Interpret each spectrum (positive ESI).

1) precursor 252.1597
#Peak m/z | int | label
121.0647 | 0.416 | C8H9O+ (C6H13NO2 lost)
149.0961 | 1.000 | C10H13O+ (C4H9NO2 lost)
234.1684 | 0.081 | 
252.1587 | 0.054 | C14H22NO3+ precursor
Call: Composition C14H22NO3+; not identified further. Retention 4.2 min.

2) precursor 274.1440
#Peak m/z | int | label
133.0648 | 0.063 | C9H9O+ (C7H11NO2 lost)
137.0598 | 0.084 | C8H9O2+ (C8H11NO lost)
150.0549 | 0.049 | C8H8NO2+ (C8H12O lost)
154.0863 | 0.047 | C8H12NO2+ (C8H8O lost)
165.0911 | 0.062 | C10H13O2+ (C6H7NO lost)
182.0813 | 0.137 | C9H12NO3+ (C7H8 lost)
215.1068 | 0.065 | C14H15O2+ (C2H5NO lost)
239.1099 | 0.096 | 
256.1157 | 0.113 | 
257.1176 | 1.000 | C16H17O3+ (NH3 lost)
Call: Composition C16H20NO3+; not identified further. Retention 3.8 min.

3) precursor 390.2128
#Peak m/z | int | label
81.0701 | 0.043 | C6H9+
109.0648 | 0.054 | C7H9O+
137.0598 | 0.048 | C8H9O2+
144.1020 | 0.104 | C7H14NO2+
162.1125 | 0.031 | C7H16NO3+
236.1495 | 0.557 | C10H22NO5+ (C8H10O3 lost)
354.1906 | 0.036 | C18H28NO6+ (2 H2O lost)
372.1516 | 0.044 | 
372.2021 | 0.604 | C18H30NO7+ (H2O lost)
390.2114 | 1.000 | C18H32NO8+ precursor
Call: Ion formula probably C18H32NO8+. Retention 3.8 min.

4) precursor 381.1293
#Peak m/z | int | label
267.0764 | 0.452 | C15H11N2O3+ (C2H10O5 lost)
285.0869 | 0.937 | C15H13N2O4+ (C2H8O4 lost)
289.0815 | 0.210 | C14H13N2O5+ (C3H8O3 lost)
303.0972 | 0.170 | C15H15N2O5+ (C2H6O3 lost)
313.0818 | 1.000 | C16H13N2O5+ (CH8O3 lost)
321.1066 | 0.153 | 
331.0926 | 0.954 | C16H15N2O6+ (CH6O2 lost)
339.1186 | 0.145 | C15H19N2O7+ (C2H2O lost)
349.1403 | 0.153 | 
381.1265 | 0.136 | C17H21N2O8+ precursor
Call: Likely formula C17H20N2O8 ([M+H]+, ion C17H21N2O8+). Retention 4.2 min.

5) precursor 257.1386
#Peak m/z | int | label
105.0700 | 0.172 | C8H9+ (C5H12O5 lost)
133.0648 | 0.646 | C9H9O+ (C4H12O4 lost)
137.0597 | 1.000 | C8H9O2+ (C5H12O3 lost)
163.0752 | 0.077 | C10H11O2+ (C3H10O3 lost)
165.0911 | 0.388 | C10H13O2+ (C3H8O3 lost)
175.0753 | 0.052 | C11H11O2+ (C2H10O3 lost)
183.1017 | 0.076 | C10H15O3+ (C3H6O2 lost)
221.1173 | 0.059 | C13H17O3+ (2 H2O lost)
Call: Likely formula C13H20O5 ([M+H]+, ion C13H21O5+). Retention 3.8 min.
Structure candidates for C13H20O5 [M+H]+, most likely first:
  2-[4-(3-Hydroxypropyl)-2-methoxyphenoxy]-1,3-propanediol, COc1cc(CCCO)ccc1OC(CO)CO 17%
  something else 83%

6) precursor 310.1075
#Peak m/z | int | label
146.0600 | 0.982 | C9H8NO+ (C9H8O3 lost)
175.1481 | 0.200 | 
190.0497 | 0.289 | C10H8NO3+ (C8H8O lost)
218.1172 | 0.104 | 
239.2199 | 0.076 | 
246.1125 | 0.078 | 
250.0863 | 1.000 | C16H12NO2+ (C2H4O2 lost)
251.0939 | 0.167 | C16H13NO2+•
264.1013 | 0.286 | C17H14NO2+ (CH2O2 lost)
310.1086 | 0.250 | C18H16NO4+ precursor
Call: Composition C18H16NO4+; not identified further. Retention 4.6 min.

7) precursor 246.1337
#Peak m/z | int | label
100.0393 | 0.059 | 
100.0757 | 0.147 | 
144.0807 | 0.150 | 
147.0804 | 0.400 | C10H11O+ (CH9NO4 lost)
165.0910 | 1.000 | C10H13O2+ (CH7NO3 lost)
170.1176 | 0.166 | C9H16NO2+ (C2H4O3 lost)
171.1211 | 0.603 | 
193.0859 | 0.303 | C11H13O3+ (2 H2O + NH3 lost)
211.0965 | 0.625 | C11H15O4+ (H2O + NH3 lost)
228.0651 | 0.063 | 
Call: Likely formula C11H16O5 ([M+NH4]+, ion C11H20NO5+). Retention 4.2 min.

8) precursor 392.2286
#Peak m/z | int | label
83.0857 | 0.040 | C6H11+
111.0805 | 0.027 | C7H11O+
144.1019 | 0.104 | C7H14NO2+
236.1494 | 0.660 | C10H22NO5+ (C8H12O3 lost)
374.1198 | 0.035 | 
374.1675 | 0.049 | 
374.2177 | 0.523 | C18H32NO7+ (H2O lost)
392.2290 | 1.000 | C18H34NO8+ precursor
Call: Ion formula probably C18H34NO8+. This ion alone may not settle the call. Retention 4.0 min.

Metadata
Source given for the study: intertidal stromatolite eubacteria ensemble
MS platform: Q Exactive
Preparation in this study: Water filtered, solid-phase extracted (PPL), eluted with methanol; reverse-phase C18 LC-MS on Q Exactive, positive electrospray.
Sample: material: pool water (dissolved organic matter); extract: methanol (100%); site: S7; setting: stromatolite barrage pool; method: C18 reverse phase, positive ESI, Q Exactive
Study: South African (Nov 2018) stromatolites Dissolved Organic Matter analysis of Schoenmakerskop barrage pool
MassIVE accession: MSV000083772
